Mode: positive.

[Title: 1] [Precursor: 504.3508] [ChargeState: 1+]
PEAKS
    57.0704   334 "C4H9+"
    87.0443   94 "C4H7O2+"
    89.0598   999 "C4H9O2+"
    121.0643   403 "C8H9O+"
    133.0853   656 "C6H13O3+"
    147.0800   79 "C10H11O+"
    165.0905   448 "C10H13O2+"
    177.1115   183 "C8H17O4+"
    202.8353   54
    209.1161   96 "C12H17O3+"
    233.1889   218 "C16H25O+"
    250.2524   380 "C17H32N+"
    252.9434   56
    277.2162   314 "C18H29O2+"
    359.2050   100 "C18H31O7+ (C8H19NO lost)"
    438.7713   47
//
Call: Composition C26H50NO8+; not identified further. Retention time: 1224 s.

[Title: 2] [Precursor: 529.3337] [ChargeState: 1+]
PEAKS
    57.0704   407 "C4H9+"
    87.0442   600 "C4H7O2+"
    89.0599   227 "C4H9O2+"
    103.0390   999 "C4H7O3+"
    121.0646   309 "C8H9O+"
    131.0696   220 "C6H11O3+"
    133.0854   106 "C6H13O3+"
    135.0801   53 "C9H11O+"
    147.0646   57 "C6H11O4+"
    147.0799   56 "C10H11O+"
    165.0900   157 "C10H13O2+"
    175.0961   97 "C8H15O4+"
    179.1053   110
    233.1893   161 "C16H25O+"
    277.2145   176
//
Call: Composition C28H49O9+; not identified further. Retention time: 1225 s.

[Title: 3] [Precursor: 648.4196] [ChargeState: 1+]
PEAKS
    57.0704   46 "C4H9+"
    58.0657   304 "C3H8N+"
    67.0545   165 "C5H7+"
    69.0702   103 "C5H9+"
    81.0701   140 "C6H9+"
    83.0857   108 "C6H11+"
    85.0651   48 "C5H9O+"
    89.0597   113
    95.0856   222 "C7H11+"
    97.1012   60 "C7H13+"
    109.1009   331 "C8H13+"
    121.1013   40 "C9H13+"
    133.0858   45
    135.1164   45 "C10H15+"
    137.1317   41 "C10H17+"
    147.1161   100 "C11H15+"
    155.1056   99 "C9H15O2+"
    165.1266   47 "C11H17O+"
    173.1170   57 "C9H17O3+"
    184.0730   381 "C5H15NO4P+"
    237.2208   50 "C16H29O+"
    493.3874   999 "C30H53O5+ (C3H10NO4P lost)"
    648.4176   148 "precursor"
//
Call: Likely formula C33H62NO9P ([M+H]+, ion C33H63NO9P+). Retention time: 1226 s.
Candidates for C33H62NO9P [M+H]+, with the chance of each: 0.15 CCCCCCCCC=CCCCCCCCC(=O)OCC(COP(=O)(O)OCCNC)OC(=O)CCCCCCCC=O (in silico) | 0.85 not listed

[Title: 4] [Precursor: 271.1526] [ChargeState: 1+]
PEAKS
    89.0599   429 "C4H9O2+ (C10H14O3 lost)"
    93.0700   108 "C7H9+ (C7H14O5 lost)"
    113.0959   42 "C7H13O+ (C7H10O4 lost)"
    121.0645   999 "C8H9O+ (C6H14O4 lost)"
    133.0855   99 "C6H13O3+ (C8H10O2 lost)"
    147.0799   50 "C10H11O+ (C4H12O4 lost)"
    165.0904   223 "C10H13O2+ (C4H10O3 lost)"
    271.1506   92 "precursor"
//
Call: Composition C14H23O5+; not identified further. Possibly formed in the source. Retention time: 1232 s.

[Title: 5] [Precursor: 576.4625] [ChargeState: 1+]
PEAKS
    55.0549   85 "C4H7+"
    57.0705   251 "C4H9+"
    67.0546   87 "C5H7+"
    69.0703   111 "C5H9+"
    81.0699   135 "C6H9+"
    83.0858   102 "C6H11+"
    89.0598   296
    95.0857   189 "C7H11+"
    97.1012   92 "C7H13+"
    109.1011   92 "C8H13+"
    121.0647   86 "C8H9O+"
    121.1010   66 "C9H13+"
    124.0058   254 "C2H6NO3S+"
    133.0855   249
    135.1163   80 "C10H15+"
    165.0902   82 "C10H13O2+"
    177.1116   44
    233.1895   110 "C16H25O+"
    277.2135   132
    334.2396   999 "C17H36NO3S+"
    352.2505   399 "C17H38NO4S+"
    558.4513   98
//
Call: Likely formula C32H65NO5S ([M+H]+, ion C32H66NO5S+). Retention time: 1243 s.

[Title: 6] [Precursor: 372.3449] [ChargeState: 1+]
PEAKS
    57.0704   346 "C4H9+"
    61.0566   60
    67.0546   61 "C5H7+"
    69.0703   626 "C5H9+"
    71.0860   436 "C5H11+"
    74.0965   68
    81.0701   500 "C6H9+"
    83.0857   709 "C6H11+"
    85.1015   68 "C6H13+"
    95.0853   439 "C7H11+"
    97.1012   999 "C7H13+"
    107.0855   77 "C8H11+"
    109.1013   263 "C8H13+"
    111.0809   61 "C7H11O+"
    111.1168   485 "C8H15+"
    121.1005   122 "C9H13+"
    123.1164   120 "C9H15+"
    125.0958   80 "C8H13O+"
    125.1322   137 "C9H17+"
    133.1007   73 "C10H13+"
    135.1163   84 "C10H15+"
    137.1316   115 "C10H17+"
    139.1113   111 "C9H15O+"
    141.1273   65 "C9H17O+"
    147.1161   78 "C11H15+"
    149.1315   131 "C11H17+"
    156.0863   52
    161.1324   67 "C12H17+"
    175.1470   72 "C13H19+ (C9H27NO3 lost)"
    193.1577   115 "C13H21O+ (C9H25NO2 lost)"
    219.2102   66
    278.1118   57
    301.2858   112
    319.2991   351 "C22H39O+ (2 H2O + NH3 lost)"
    338.7079   68
//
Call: Composition C22H46NO3+; not identified further. Retention time: 1248 s.

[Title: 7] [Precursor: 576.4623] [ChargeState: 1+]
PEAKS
    55.0549   46 "C4H7+"
    57.0705   123 "C4H9+"
    67.0545   87 "C5H7+"
    69.0702   137 "C5H9+"
    71.0858   44 "C5H11+"
    81.0702   178 "C6H9+"
    83.0857   173 "C6H11+"
    89.0599   121
    95.0856   214 "C7H11+"
    97.1011   93 "C7H13+"
    109.1010   116 "C8H13+"
    111.1167   56 "C8H15+"
    121.1008   59 "C9H13+"
    123.1165   51 "C9H15+"
    124.0060   276 "C2H6NO3S+"
    133.0854   113
    135.1165   52 "C10H15+"
    233.1894   46 "C16H25O+"
    277.2158   54 "C18H29O2+"
    334.2395   999 "C17H36NO3S+"
    352.2504   388 "C17H38NO4S+"
    558.4555   78 "C32H64NO4S+ (H2O lost)"
//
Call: Likely formula C32H65NO5S ([M+H]+, ion C32H66NO5S+). Retention time: 1275 s.

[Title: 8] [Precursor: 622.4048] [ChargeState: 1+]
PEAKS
    57.0704   89 "C4H9+"
    58.0655   198 "C3H8N+"
    67.0545   162 "C5H7+"
    69.0703   55 "C5H9+"
    71.0858   77 "C5H11+"
    81.0701   65 "C6H9+"
    83.0857   66 "C6H11+"
    95.0856   153 "C7H11+"
    109.1011   486 "C8H13+"
    119.0853   43 "C9H11+"
    173.1164   94 "C9H17O3+"
    184.0726   999 "C5H15NO4P+"
    239.2370   59 "C16H31O+"
    267.7341   41
    336.2380   66 "C16H34NO6+"
    467.3728   829 "C28H51O5+ (C3H10NO4P lost)"
    481.3835   183
//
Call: Composition C31H61NO9P+; not identified further. Retention time: 1276 s.

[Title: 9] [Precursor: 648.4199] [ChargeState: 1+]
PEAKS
    57.0704   45 "C4H9+"
    58.0657   311 "C3H8N+"
    67.0546   175 "C5H7+"
    69.0702   72 "C5H9+"
    81.0700   175 "C6H9+"
    83.0857   94 "C6H11+"
    85.0648   82 "C5H9O+"
    95.0855   205 "C7H11+"
    97.1012   69 "C7H13+"
    109.1011   280 "C8H13+"
    121.1009   78 "C9H13+"
    123.1165   73 "C9H15+"
    135.1165   85 "C10H15+"
    137.1320   56 "C10H17+"
    147.1163   58 "C11H15+"
    155.1060   69 "C9H15O2+"
    165.1273   49 "C11H17O+"
    173.1166   109 "C9H17O3+"
    184.0726   335 "C5H15NO4P+"
    237.2207   69 "C16H29O+"
    493.3868   999 "C30H53O5+ (C3H10NO4P lost)"
    507.4357   58
    648.4225   72 "precursor"
//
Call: Likely formula C33H62NO9P ([M+H]+, ion C33H63NO9P+). Likely class: Glycerophospholipids. Retention time: 1279 s.
Candidates for C33H62NO9P [M+H]+, with the chance of each: 0.15 CCCCCCCCC=CCCCCCCCC(=O)OCC(COP(=O)(O)OCCNC)OC(=O)CCCCCCCC=O (in silico) | 0.85 not listed

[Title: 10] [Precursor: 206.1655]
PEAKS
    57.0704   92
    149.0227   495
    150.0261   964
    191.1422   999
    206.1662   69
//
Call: Not annotated. Retention time: 1285 s.

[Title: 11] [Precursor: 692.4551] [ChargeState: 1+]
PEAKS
    57.0704   414 "C4H9+"
    58.0657   140
    69.0701   62 "C5H9+"
    71.0858   53 "C5H11+"
    73.0287   999 "C3H5O2+"
    81.0699   179 "C6H9+"
    87.0442   60 "C4H7O2+"
    89.0600   287 "C4H9O2+"
    95.0854   139 "C7H11+"
    97.1013   69 "C7H13+"
    109.1014   45 "C8H13+"
    111.1164   42 "C8H15+"
    121.0644   109 "C8H9O+"
    121.1008   48 "C9H13+"
    123.1166   43 "C9H15+"
    133.0854   201 "C6H13O3+"
    147.0789   58
    165.0902   131 "C10H13O2+"
    184.0727   60
    233.1895   244 "C16H25O+"
    277.2160   268 "C18H29O2+"
    536.4730   58
    537.4764   464
    551.4928   299
//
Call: Composition C35H66NO12+; not identified further. Retention time: 1292 s.

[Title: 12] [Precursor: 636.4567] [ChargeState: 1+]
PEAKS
    57.0703   152 "C4H9+"
    66.9721   147
    66.9759   62
    69.0702   71 "C5H9+"
    71.0857   68 "C5H11+"
    81.0700   229 "C6H9+"
    83.0857   220 "C6H11+"
    85.1014   63 "C6H13+"
    92.1190   40
    95.0857   286 "C7H11+"
    97.1011   188 "C7H13+"
    101.0442   41
    109.1009   306 "C8H13+"
    111.1166   71 "C8H15+"
    121.1013   52 "C9H13+"
    123.1165   183 "C9H15+"
    129.8774   42
    137.1315   64 "C10H17+"
    145.0602   304
    184.0726   971 "C5H15NO4P+"
    268.2618   41
    481.3892   58 "C29H53O5+ (C4H14NO3P lost)"
    495.4384   999 "C31H59O4+ (C2H8NO4P lost)"
//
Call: Composition C33H67NO8P+; not identified further. Retention time: 1294 s.

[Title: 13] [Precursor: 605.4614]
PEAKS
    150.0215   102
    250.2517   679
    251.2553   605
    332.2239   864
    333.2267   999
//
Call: Unknown. Retention time: 1298 s.

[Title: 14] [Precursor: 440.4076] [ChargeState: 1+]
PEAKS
    62.0604   95 "C2H8NO+"
    283.2621   254 "C18H35O2+ (C9H19NO lost)"
    300.2883   190 "C18H38NO2+ (C9H16O lost)"
    340.3194   999 "C21H42NO2+ (C6H12O lost)"
    395.2822   54
    440.4080   672 "precursor"
//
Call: Likely formula C27H53NO3 ([M+H]+, ion C27H54NO3+). Likely class: Fatty Acyls. Retention time: 1304 s.
Candidates for C27H53NO3 [M+H]+, with the chance of each: 0.20 CCCCCCCCCCCCCCCC(=O)OCCN1C(C)(C)CC(O)CC1(C)C (in silico) | 0.80 not listed

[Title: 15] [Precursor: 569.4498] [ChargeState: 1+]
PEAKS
    70.0655   369 "C4H8N+"
    87.0919   201 "C4H11N2+"
    115.0864   999 "C5H11N2O+"
    116.0701   88 "C5H10NO2+"
    135.1168   72 "C10H15+"
    277.1898   117 "C16H25N2O2+"
    295.2001   301 "C16H27N2O3+"
    296.1838   81
    313.2120   170 "C16H29N2O4+"
//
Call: Likely formula C32H60N2O6 ([M+H]+, ion C32H61N2O6+). Likely class: Carboxylic acids and derivatives. Retention time: 1318 s.

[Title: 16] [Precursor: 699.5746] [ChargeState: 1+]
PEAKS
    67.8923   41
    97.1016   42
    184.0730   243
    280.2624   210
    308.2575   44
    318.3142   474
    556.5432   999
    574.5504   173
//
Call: No annotation. Retention time: 1349 s.

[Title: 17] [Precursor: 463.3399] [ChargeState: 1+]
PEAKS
    57.0704   62 "C4H9+"
    67.0547   573 "C5H7+"
    69.0703   75 "C5H9+"
    71.0494   47 "C4H7O+"
    79.0545   46 "C6H7+"
    81.0701   296 "C6H9+"
    83.0857   172 "C6H11+"
    85.0653   57 "C5H9O+"
    91.0546   45 "C7H7+"
    93.0702   137 "C7H9+"
    95.0858   356 "C7H11+"
    97.1010   44 "C7H13+"
    105.0699   54 "C8H9+"
    107.0858   60 "C8H11+"
    109.1011   999 "C8H13+"
    111.0803   79 "C7H11O+"
    119.0855   207 "C9H11+"
    121.1010   182 "C9H13+"
    123.1164   52 "C9H15+"
    133.1007   46 "C10H13+"
    135.1165   82 "C10H15+"
    145.1009   45 "C11H13+"
    155.1058   59 "C9H15O2+"
    173.1170   53 "C9H17O3+"
    463.3428   150 "precursor"
//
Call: Composition C28H47O5+; not identified further. Retention time: 1352 s.

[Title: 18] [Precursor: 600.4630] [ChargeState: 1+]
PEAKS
    150.0213   106 "C4H8NO3S+"
    250.2520   740 "C17H32N+"
    332.2240   999 "C17H34NO3S+"
//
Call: Composition C34H66NO5S+; not identified further. Retention time: 1355 s.
Candidates, with the chance of each: 0.19 Flavocristamide A, CC(C)CCCCCCCCCC=CC(O)C(CS(=O)(=O)O)NC(=O)CC(O)CCCCCCCCCCCC(C)C as [M+H-H2O]+ | 0.05 CCCCCCCC=CCCCCCCCC(=O)NC(CS(=O)(=O)O)C(O)C=CCCCCCCCCCCCC as [M+H]+ | 0.76 not listed

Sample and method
Species: Planococcus maritimus
MS platform: Q Exactive Plus
Preparation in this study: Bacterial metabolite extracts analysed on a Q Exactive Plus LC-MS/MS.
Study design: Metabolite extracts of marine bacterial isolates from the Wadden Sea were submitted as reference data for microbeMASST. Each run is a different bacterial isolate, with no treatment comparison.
Setting: Wadden Sea isolate
Material: bacterial metabolite extract
Data set: microbeMASST submission MPI Bremen
MassIVE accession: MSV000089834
